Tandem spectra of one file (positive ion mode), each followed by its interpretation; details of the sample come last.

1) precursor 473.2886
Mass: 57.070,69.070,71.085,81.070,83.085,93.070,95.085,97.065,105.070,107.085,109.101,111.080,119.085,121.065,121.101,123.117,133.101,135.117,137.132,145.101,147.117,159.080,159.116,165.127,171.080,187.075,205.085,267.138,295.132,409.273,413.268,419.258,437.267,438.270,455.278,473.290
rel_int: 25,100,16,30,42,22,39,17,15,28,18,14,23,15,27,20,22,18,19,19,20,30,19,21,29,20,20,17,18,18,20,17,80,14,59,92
Ion formula C28H41O6+; adduct and structure open. Estimated probability 1.00. RT = 322 s.
Fragment ions: 473.290: C28H41O6+ (precursor); 455.278: C28H39O5+; 437.267: C28H37O4+; 419.258: C28H35O3+; 413.268: C26H37O4+; 409.273: C27H37O3+; 267.138: C18H19O2+; 205.085: C12H13O3+; 187.075: C12H11O2+; 171.080: C12H11O+; 165.127: C11H17O+; 159.116: C12H15+; 159.080: C11H11O+; 147.117: C11H15+; 145.101: C11H13+; 137.132: C10H17+; 135.117: C10H15+; 133.101: C10H13+; 123.117: C9H15+; 121.065: C8H9O+; 119.085: C9H11+; 111.080: C7H11O+; 109.101: C8H13+; 107.085: C8H11+; 105.070: C8H9+; 97.065: C6H9O+; 95.085: C7H11+; 93.070: C7H9+; 83.085: C6H11+; 81.070: C6H9+; 71.085: C5H11+; 69.070: C5H9+; 57.070: C4H9+

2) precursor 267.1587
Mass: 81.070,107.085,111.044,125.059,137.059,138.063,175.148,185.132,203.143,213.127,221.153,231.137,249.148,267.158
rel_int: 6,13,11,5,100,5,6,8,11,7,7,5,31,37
Ion formula C15H23O4+; adduct and structure open. Estimated probability 1.00. RT = 319 s.
Fragment ions: 267.158: C15H23O4+ (precursor); 249.148: C15H21O3+; 231.137: C15H19O2+; 221.153: C14H21O2+; 213.127: C15H17O+; 203.143: C14H19O+; 185.132: C14H17+; 175.148: C13H19+; 137.059: C8H9O2+; 125.059: C7H9O2+; 111.044: C6H7O2+; 107.085: C8H11+; 81.070: C6H9+

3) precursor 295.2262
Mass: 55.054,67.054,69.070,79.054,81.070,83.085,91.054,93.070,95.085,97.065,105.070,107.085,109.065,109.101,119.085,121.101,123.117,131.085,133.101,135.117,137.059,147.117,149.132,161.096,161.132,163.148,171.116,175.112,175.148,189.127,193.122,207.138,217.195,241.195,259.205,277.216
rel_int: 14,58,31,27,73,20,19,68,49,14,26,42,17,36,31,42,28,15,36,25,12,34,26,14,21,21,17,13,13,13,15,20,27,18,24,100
Ion formula C18H31O3+; adduct and structure open. Estimated probability 1.00. RT = 325 s.
Fragment ions: 277.216: C18H29O2+; 259.205: C18H27O+; 241.195: C18H25+; 217.195: C16H25+; 207.138: C13H19O2+; 193.122: C12H17O2+; 175.148: C13H19+; 163.148: C12H19+; 161.132: C12H17+; 161.096: C11H13O+; 149.132: C11H17+; 147.117: C11H15+; 137.059: C8H9O2+; 135.117: C10H15+; 133.101: C10H13+; 131.085: C10H11+; 123.117: C9H15+; 119.085: C9H11+; 109.101: C8H13+; 109.065: C7H9O+; 107.085: C8H11+; 105.070: C8H9+; 97.065: C6H9O+; 95.085: C7H11+; 93.070: C7H9+; 91.054: C7H7+; 83.085: C6H11+; 81.070: C6H9+; 79.054: C6H7+; 69.070: C5H9+; 67.054: C5H7+; 55.054: C4H7+

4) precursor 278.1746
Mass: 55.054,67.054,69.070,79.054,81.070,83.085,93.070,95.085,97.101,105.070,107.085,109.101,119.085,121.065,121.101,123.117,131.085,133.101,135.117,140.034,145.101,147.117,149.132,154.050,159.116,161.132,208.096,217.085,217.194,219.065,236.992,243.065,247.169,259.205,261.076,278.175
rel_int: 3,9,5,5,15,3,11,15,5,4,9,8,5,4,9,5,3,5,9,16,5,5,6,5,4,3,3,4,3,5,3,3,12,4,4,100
Likely formula C16H23NO3 ([M+H]+, ion C16H24NO3+). Estimated probability 0.96. RT = 322 s.
Possible structures for C16H23NO3 [M+H]+ (probability): Cordypyridone B, C=CC1(C)CC(C)CC(C)C1c1c(O)ccn(O)c1=O: 0.17; CC1CC(C)C2c3c(ccn(O)c3=O)OC(C)C2(C)C1: 0.08; Asperpyridone A, COn1ccc2c(c1=O)C1C(C)CC(C)CC1C(C)O2: 0.04; Hypocrellutin A, CC1CC(C)C2c3c(ccn(O)c3=O)OC(C)(C1)C2C: 0.04; Methyl pyridoxatin, C=CC1CC(C)CC(C)C1c1c(O)ccn(OC)c1=O: 0.03; other: 0.64
Fragment ions: 278.175: C16H24NO3+ (precursor); 208.096: C11H14NO3+; 161.132: C12H17+; 159.116: C12H15+; 154.050: C7H8NO3+; 149.132: C11H17+; 147.117: C11H15+; 145.101: C11H13+; 140.034: C6H6NO3+; 135.117: C10H15+; 133.101: C10H13+; 131.085: C10H11+; 123.117: C9H15+; 121.065: C8H9O+; 119.085: C9H11+; 109.101: C8H13+; 107.085: C8H11+; 105.070: C8H9+; 97.101: C7H13+; 95.085: C7H11+; 93.070: C7H9+; 83.085: C6H11+; 81.070: C6H9+; 79.054: C6H7+; 69.070: C5H9+; 67.054: C5H7+; 55.054: C4H7+

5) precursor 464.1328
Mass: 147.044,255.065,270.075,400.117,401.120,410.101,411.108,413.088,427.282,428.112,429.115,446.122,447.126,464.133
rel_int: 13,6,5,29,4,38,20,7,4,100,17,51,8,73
Ion formula C25H22NO8+; adduct and structure open. Estimated probability 0.99. RT = 317 s.
Fragment ions: 464.133: C25H22NO8+ (precursor); 446.122: C25H20NO7+; 428.112: C25H18NO6+; 411.108: C25H17NO5+•; 410.101: C25H16NO5+; 400.117: C24H18NO5+; 270.075: C15H12NO4+; 255.065: C15H11O4+; 147.044: C9H7O2+

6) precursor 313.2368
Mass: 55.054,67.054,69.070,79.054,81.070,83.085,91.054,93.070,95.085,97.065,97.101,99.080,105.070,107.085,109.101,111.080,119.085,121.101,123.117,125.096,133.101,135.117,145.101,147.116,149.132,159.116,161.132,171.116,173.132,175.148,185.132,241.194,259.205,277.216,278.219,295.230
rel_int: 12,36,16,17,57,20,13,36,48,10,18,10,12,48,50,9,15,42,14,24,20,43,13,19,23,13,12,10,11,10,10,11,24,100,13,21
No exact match. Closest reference: FA 18:2;O3 ([M+H-H2O]+ 311.2217), shifted by +2.0157 (+H2). Ion formula C18H33O4+. Most simply two more hydrogens (a reduced form), position undetermined. The scaffold is a hypothesis. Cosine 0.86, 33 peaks. RT = 322 s.
Fragment ions: 277.216: C18H29O2+; 259.205: C18H27O+; 241.194: C18H25+; 171.116: C13H15+; 161.132: C12H17+; 159.116: C12H15+; 149.132: C11H17+; 147.116: C11H15+; 145.101: C11H13+; 135.117: C10H15+; 133.101: C10H13+; 125.096: C8H13O+; 123.117: C9H15+; 119.085: C9H11+; 111.080: C7H11O+; 109.101: C8H13+; 107.085: C8H11+; 105.070: C8H9+; 99.080: C6H11O+; 97.101: C7H13+; 97.065: C6H9O+; 95.085: C7H11+; 93.070: C7H9+; 91.054: C7H7+; 83.085: C6H11+; 81.070: C6H9+; 79.054: C6H7+; 69.070: C5H9+; 67.054: C5H7+; 55.054: C4H7+

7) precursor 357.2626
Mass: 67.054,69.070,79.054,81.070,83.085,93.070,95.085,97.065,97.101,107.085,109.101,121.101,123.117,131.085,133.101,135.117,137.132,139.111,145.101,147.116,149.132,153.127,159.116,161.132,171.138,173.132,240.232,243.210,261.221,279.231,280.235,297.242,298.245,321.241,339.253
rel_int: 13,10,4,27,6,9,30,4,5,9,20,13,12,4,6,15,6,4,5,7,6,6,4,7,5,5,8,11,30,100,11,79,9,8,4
Ion formula C20H37O5+; adduct and structure open. Estimated probability 1.00. RT = 326 s.
Fragment ions: 339.253: C20H35O4+; 321.241: C20H33O3+; 297.242: C18H33O3+; 279.231: C18H31O2+; 261.221: C18H29O+; 243.210: C18H27+; 173.132: C13H17+; 171.138: C10H19O2+; 161.132: C12H17+; 159.116: C12H15+; 153.127: C10H17O+; 149.132: C11H17+; 147.116: C11H15+; 145.101: C11H13+; 139.111: C9H15O+; 137.132: C10H17+; 135.117: C10H15+; 133.101: C10H13+; 131.085: C10H11+; 123.117: C9H15+; 109.101: C8H13+; 107.085: C8H11+; 97.101: C7H13+; 97.065: C6H9O+; 95.085: C7H11+; 93.070: C7H9+; 83.085: C6H11+; 81.070: C6H9+; 79.054: C6H7+; 69.070: C5H9+; 67.054: C5H7+

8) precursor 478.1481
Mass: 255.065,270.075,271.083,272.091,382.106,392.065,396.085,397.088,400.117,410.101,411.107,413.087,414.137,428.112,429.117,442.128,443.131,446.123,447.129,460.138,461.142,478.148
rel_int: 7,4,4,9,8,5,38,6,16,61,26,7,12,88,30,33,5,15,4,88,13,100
Likely formula C26H23NO8 ([M+H]+, ion C26H24NO8+). Estimated probability 0.96. RT = 327 s.
Fragment ions: 478.148: C26H24NO8+ (precursor); 460.138: C26H22NO7+; 446.123: C25H20NO7+; 442.128: C26H20NO6+; 428.112: C25H18NO6+; 410.101: C25H16NO5+; 400.117: C24H18NO5+; 396.085: C24H14NO5+; 382.106: C24H16NO4+; 272.091: C15H14NO4+; 270.075: C15H12NO4+; 255.065: C15H11O4+

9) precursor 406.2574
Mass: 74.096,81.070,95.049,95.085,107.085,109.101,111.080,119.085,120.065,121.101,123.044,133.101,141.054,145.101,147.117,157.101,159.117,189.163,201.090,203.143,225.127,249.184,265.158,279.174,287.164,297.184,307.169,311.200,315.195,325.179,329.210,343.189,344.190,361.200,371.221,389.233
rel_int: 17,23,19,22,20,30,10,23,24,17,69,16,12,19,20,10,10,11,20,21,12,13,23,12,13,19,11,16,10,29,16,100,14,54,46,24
Ion formula C23H36NO5+; adduct and structure open. Class: Prenol lipids. Estimated probability 0.99. RT = 320 s.
Fragment ions: 371.221: C23H31O4+; 361.200: C21H29O5+; 343.189: C21H27O4+; 329.210: C21H29O3+; 325.179: C21H25O3+; 315.195: C20H27O3+; 311.200: C21H27O2+; 307.169: C21H23O2+; 297.184: C20H25O2+; 287.164: C18H23O3+; 279.174: C20H23O+; 249.184: C16H25O2+; 203.143: C14H19O+; 201.090: C13H13O2+; 189.163: C14H21+; 159.117: C12H15+; 157.101: C12H13+; 147.117: C11H15+; 145.101: C11H13+; 141.054: C7H9O3+; 133.101: C10H13+; 123.044: C7H7O2+; 119.085: C9H11+; 111.080: C7H11O+; 109.101: C8H13+; 107.085: C8H11+; 95.085: C7H11+; 95.049: C6H7O+; 81.070: C6H9+

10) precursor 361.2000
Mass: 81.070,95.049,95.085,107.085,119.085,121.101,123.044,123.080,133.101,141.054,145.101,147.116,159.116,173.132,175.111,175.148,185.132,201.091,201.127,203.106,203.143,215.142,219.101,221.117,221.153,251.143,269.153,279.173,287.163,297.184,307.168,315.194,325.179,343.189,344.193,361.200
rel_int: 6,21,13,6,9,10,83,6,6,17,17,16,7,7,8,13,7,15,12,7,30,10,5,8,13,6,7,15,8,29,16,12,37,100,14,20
Ion formula C21H29O5+; adduct and structure open. Class: Prenol lipids. Estimated probability 1.00. RT = 319 s.
Fragment ions: 361.200: C21H29O5+ (precursor); 343.189: C21H27O4+; 325.179: C21H25O3+; 315.194: C20H27O3+; 307.168: C21H23O2+; 297.184: C20H25O2+; 287.163: C18H23O3+; 279.173: C20H23O+; 269.153: C18H21O2+; 251.143: C18H19O+; 221.153: C14H21O2+; 221.117: C13H17O3+; 219.101: C13H15O3+; 215.142: C15H19O+; 203.143: C14H19O+; 203.106: C13H15O2+; 201.127: C14H17O+; 201.091: C13H13O2+; 185.132: C14H17+; 175.148: C13H19+; 175.111: C12H15O+; 173.132: C13H17+; 159.116: C12H15+; 147.116: C11H15+; 145.101: C11H13+; 141.054: C7H9O3+; 133.101: C10H13+; 123.080: C8H11O+; 123.044: C7H7O2+; 119.085: C9H11+; 107.085: C8H11+; 95.085: C7H11+; 95.049: C6H7O+; 81.070: C6H9+

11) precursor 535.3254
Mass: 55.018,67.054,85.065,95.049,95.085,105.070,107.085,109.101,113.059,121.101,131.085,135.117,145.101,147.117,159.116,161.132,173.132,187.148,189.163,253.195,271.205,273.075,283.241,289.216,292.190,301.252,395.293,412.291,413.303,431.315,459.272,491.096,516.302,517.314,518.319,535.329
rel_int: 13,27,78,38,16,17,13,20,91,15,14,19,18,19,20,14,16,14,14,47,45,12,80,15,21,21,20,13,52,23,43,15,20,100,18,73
Ion formula C30H47O8+; adduct and structure open. Class: Steroids and steroid derivatives. Estimated probability 0.99. RT = 327 s.
Fragment ions: 535.329: C30H47O8+ (precursor); 517.314: C30H45O7+; 459.272: C27H39O6+; 431.315: C27H43O4+; 413.303: C27H41O3+; 395.293: C27H39O2+; 301.252: C21H33O+; 289.216: C19H29O2+; 283.241: C21H31+; 273.075: C15H13O5+; 271.205: C19H27O+; 253.195: C19H25+; 189.163: C14H21+; 187.148: C14H19+; 173.132: C13H17+; 161.132: C12H17+; 159.116: C12H15+; 147.117: C11H15+; 145.101: C11H13+; 135.117: C10H15+; 131.085: C10H11+; 113.059: C6H9O2+; 109.101: C8H13+; 107.085: C8H11+; 105.070: C8H9+; 95.085: C7H11+; 95.049: C6H7O+; 85.065: C5H9O+; 67.054: C5H7+; 55.018: C3H3O+

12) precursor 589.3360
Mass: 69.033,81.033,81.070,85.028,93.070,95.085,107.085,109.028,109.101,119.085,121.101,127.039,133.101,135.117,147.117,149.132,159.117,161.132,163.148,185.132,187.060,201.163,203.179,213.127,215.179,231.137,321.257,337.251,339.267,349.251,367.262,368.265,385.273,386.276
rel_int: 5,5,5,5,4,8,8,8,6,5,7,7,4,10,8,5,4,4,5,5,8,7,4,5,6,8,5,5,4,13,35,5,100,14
Likely formula C33H48O9 ([M+H]+, ion C33H49O9+). Estimated probability 0.91. RT = 318 s.
Fragment ions: 385.273: C25H37O3+; 367.262: C25H35O2+; 349.251: C25H33O+; 339.267: C24H35O+; 337.251: C24H33O+; 321.257: C24H33+; 231.137: C15H19O2+; 215.179: C16H23+; 213.127: C15H17O+; 203.179: C15H23+; 201.163: C15H21+; 187.060: C8H11O5+; 185.132: C14H17+; 163.148: C12H19+; 161.132: C12H17+; 159.117: C12H15+; 149.132: C11H17+; 147.117: C11H15+; 135.117: C10H15+; 133.101: C10H13+; 127.039: C6H7O3+; 119.085: C9H11+; 109.101: C8H13+; 109.028: C6H5O2+; 107.085: C8H11+; 95.085: C7H11+; 93.070: C7H9+; 85.028: C4H5O2+; 81.070: C6H9+; 81.033: C5H5O+; 69.033: C4H5O+

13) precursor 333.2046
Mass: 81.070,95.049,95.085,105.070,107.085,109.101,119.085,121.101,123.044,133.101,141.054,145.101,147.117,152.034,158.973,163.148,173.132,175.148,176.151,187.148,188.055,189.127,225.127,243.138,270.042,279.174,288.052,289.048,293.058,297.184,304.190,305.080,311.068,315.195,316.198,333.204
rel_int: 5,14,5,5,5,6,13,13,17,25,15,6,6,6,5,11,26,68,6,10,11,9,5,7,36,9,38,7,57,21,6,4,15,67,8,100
Likely formula C20H28O4 ([M+H]+, ion C20H29O4+). Estimated probability 0.96. RT = 323 s.
Possible structures for C20H28O4 [M+H]+ (probability): Marrubiin, CC1CC2OC(=O)C3(C)CCCC(C)(C23)C1(O)CCc1ccoc1: 0.22; CC1=CCCC2C1(C)C(O)CC(C)C21CC(c2ccoc2)OC1O: 0.03; other: 0.75
Fragment ions: 333.204: C20H29O4+ (precursor); 315.195: C20H27O3+; 297.184: C20H25O2+; 279.174: C20H23O+; 243.138: C16H19O2+; 189.127: C13H17O+; 187.148: C14H19+; 175.148: C13H19+; 173.132: C13H17+; 163.148: C12H19+; 147.117: C11H15+; 145.101: C11H13+; 141.054: C7H9O3+; 133.101: C10H13+; 123.044: C7H7O2+; 119.085: C9H11+; 109.101: C8H13+; 107.085: C8H11+; 105.070: C8H9+; 95.085: C7H11+; 95.049: C6H7O+; 81.070: C6H9+

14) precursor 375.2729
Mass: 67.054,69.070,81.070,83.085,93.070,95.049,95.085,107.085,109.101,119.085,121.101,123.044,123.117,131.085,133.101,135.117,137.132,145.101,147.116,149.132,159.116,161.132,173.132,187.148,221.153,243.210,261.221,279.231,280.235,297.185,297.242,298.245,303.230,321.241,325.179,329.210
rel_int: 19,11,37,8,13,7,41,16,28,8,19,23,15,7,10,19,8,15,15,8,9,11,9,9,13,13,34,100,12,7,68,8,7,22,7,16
Likely formula C20H38O6 ([M+H]+, ion C20H39O6+). Class: Fatty Acyls. Estimated probability 0.98. RT = 326 s.
Fragment ions: 321.241: C20H33O3+; 303.230: C20H31O2+; 297.242: C18H33O3+; 279.231: C18H31O2+; 261.221: C18H29O+; 243.210: C18H27+; 187.148: C14H19+; 173.132: C13H17+; 161.132: C12H17+; 159.116: C12H15+; 149.132: C11H17+; 147.116: C11H15+; 145.101: C11H13+; 137.132: C10H17+; 135.117: C10H15+; 133.101: C10H13+; 131.085: C10H11+; 123.117: C9H15+; 123.044: C7H7O2+; 119.085: C9H11+; 109.101: C8H13+; 107.085: C8H11+; 95.085: C7H11+; 95.049: C6H7O+; 93.070: C7H9+; 83.085: C6H11+; 81.070: C6H9+; 69.070: C5H9+; 67.054: C5H7+

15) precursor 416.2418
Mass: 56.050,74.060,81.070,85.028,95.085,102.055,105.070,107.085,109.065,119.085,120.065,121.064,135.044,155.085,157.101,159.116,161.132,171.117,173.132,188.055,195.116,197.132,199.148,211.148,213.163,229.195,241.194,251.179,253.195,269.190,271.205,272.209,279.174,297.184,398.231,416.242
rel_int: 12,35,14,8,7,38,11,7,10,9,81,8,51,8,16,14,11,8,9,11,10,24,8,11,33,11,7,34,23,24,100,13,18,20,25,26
Ion formula C24H34NO5+; adduct and structure open. Estimated probability 0.99. RT = 325 s.
Fragment ions: 416.242: C24H34NO5+ (precursor); 398.231: C24H32NO4+; 297.184: C20H25O2+; 279.174: C20H23O+; 271.205: C19H27O+; 269.190: C19H25O+; 253.195: C19H25+; 251.179: C19H23+; 241.194: C18H25+; 229.195: C17H25+; 213.163: C16H21+; 211.148: C16H19+; 199.148: C15H19+; 197.132: C15H17+; 195.116: C15H15+; 188.055: C7H10NO5+; 173.132: C13H17+; 171.117: C13H15+; 161.132: C12H17+; 159.116: C12H15+; 157.101: C12H13+; 155.085: C12H11+; 135.044: C8H7O2+; 121.064: C8H9O+; 120.065: C4H10NO3+; 119.085: C9H11+; 109.065: C7H9O+; 107.085: C8H11+; 105.070: C8H9+; 102.055: C4H8NO2+; 95.085: C7H11+; 85.028: C4H5O2+; 81.070: C6H9+; 74.060: C3H8NO+; 56.050: C3H6N+

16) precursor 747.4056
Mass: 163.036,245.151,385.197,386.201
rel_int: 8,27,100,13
Ion formula C42H60NaO10+; adduct and structure open. Class: Naphthopyrans. Estimated probability 0.97. RT = 324 s.
Fragment ions: 385.197: C21H30NaO5+; 245.151: C14H22NaO2+; 163.036: C7H8NaO3+

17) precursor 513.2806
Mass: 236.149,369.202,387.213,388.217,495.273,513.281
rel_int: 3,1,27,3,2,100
Likely formula C28H42O7 ([M+Na]+, ion C28H42NaO7+). Estimated probability 0.95. RT = 328 s.
Fragment ions: 513.281: C28H42NaO7+ (precursor); 387.213: C21H32NaO5+; 369.202: C21H30NaO4+

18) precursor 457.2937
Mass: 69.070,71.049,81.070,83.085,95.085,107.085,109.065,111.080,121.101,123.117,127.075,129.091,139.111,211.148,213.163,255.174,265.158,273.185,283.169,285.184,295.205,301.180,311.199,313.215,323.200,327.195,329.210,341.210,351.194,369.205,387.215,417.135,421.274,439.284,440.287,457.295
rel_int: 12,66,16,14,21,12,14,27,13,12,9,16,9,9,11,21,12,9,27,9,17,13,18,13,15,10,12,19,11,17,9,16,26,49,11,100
Tentative composition C28H41O5+. Estimated probability 0.77. RT = 325 s.
Fragment ions: 457.295: C28H41O5+ (precursor); 439.284: C28H39O4+; 387.215: C23H31O5+; 369.205: C23H29O4+; 341.210: C22H29O3+; 329.210: C21H29O3+; 327.195: C21H27O3+; 323.200: C22H27O2+; 313.215: C21H29O2+; 311.199: C21H27O2+; 301.180: C19H25O3+; 295.205: C21H27O+; 285.184: C19H25O2+; 283.169: C19H23O2+; 273.185: C18H25O2+; 265.158: C19H21O+; 255.174: C18H23O+; 213.163: C16H21+; 211.148: C16H19+; 139.111: C9H15O+; 129.091: C7H13O2+; 127.075: C7H11O2+; 123.117: C9H15+; 111.080: C7H11O+; 109.065: C7H9O+; 107.085: C8H11+; 95.085: C7H11+; 83.085: C6H11+; 81.070: C6H9+; 71.049: C4H7O+; 69.070: C5H9+

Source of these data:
Source: Alternaria
MS platform: Q Exactive
Preparation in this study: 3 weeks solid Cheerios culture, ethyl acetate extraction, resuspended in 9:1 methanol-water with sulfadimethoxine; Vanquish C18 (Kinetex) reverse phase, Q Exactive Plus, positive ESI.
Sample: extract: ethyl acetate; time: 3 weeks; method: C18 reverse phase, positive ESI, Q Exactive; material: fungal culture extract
Title: Chemical and Genetic Fungal Diversity
Keywords: LCMS, ALTERNARIA
